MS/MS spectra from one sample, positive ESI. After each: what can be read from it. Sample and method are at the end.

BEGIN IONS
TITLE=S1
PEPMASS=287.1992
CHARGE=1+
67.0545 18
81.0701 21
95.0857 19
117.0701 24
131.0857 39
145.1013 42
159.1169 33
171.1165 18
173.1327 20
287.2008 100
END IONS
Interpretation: The ion is C19H27O2+. Estimated probability 1.00. Retention time: 656 s.
Peak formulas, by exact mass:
- 67.0545 C5H7+
- 81.0701 C6H9+
- 95.0857 C7H11+
- 117.0701 C9H9+
- 131.0857 C10H11+
- 145.1013 C11H13+
- 159.1169 C12H15+
- 171.1165 C13H15+
- 173.1327 C13H17+
- 287.2008 precursor

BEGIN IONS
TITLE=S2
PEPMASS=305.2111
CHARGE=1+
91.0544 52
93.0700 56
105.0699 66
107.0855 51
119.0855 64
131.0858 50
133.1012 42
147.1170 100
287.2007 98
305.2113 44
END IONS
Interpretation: The ion is C19H29O3+. Estimated probability 1.00. Retention time: 655 s.
Peak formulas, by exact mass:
- 91.0544 C7H7+
- 93.0700 C7H9+
- 105.0699 C8H9+
- 107.0855 C8H11+
- 119.0855 C9H11+
- 131.0858 C10H11+
- 133.1012 C10H13+
- 147.1170 C11H15+
- 287.2007 C19H27O2+ (H2O lost)
- 305.2113 precursor

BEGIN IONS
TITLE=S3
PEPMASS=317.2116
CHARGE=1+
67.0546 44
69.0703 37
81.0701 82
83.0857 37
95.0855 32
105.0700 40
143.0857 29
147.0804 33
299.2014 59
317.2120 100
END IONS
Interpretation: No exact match. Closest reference: Prostaglandin A1, CCCCCC(O)C=CC1C=CC(=O)C1CCCCCCC(=O)O ([M+H-H2O]+ 319.2268), shifted by -2.0157 (-H2). 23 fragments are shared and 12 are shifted. That gives C20H29O3+. The scaffold is a hypothesis. Retention time: 657 s.
Peak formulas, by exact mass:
- 67.0546 C5H7+
- 69.0703 C5H9+
- 81.0701 C6H9+
- 83.0857 C6H11+
- 95.0855 C7H11+
- 105.0700 C8H9+
- 143.0857 C11H11+
- 147.0804 C10H11O+
- 299.2014 C20H27O2+ (H2O lost)
- 317.2120 precursor

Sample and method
Species: Bacteroides thetaiotaomicron
Mass spectrometer: Q Exactive
This injection: time: 72 h; treatment: Beef extract; strain: VPI-5482; method: C18 reverse phase, positive mode, Q Exactive; medium: PSB; extract: C18 SPE, methanol-water (1:1)
Data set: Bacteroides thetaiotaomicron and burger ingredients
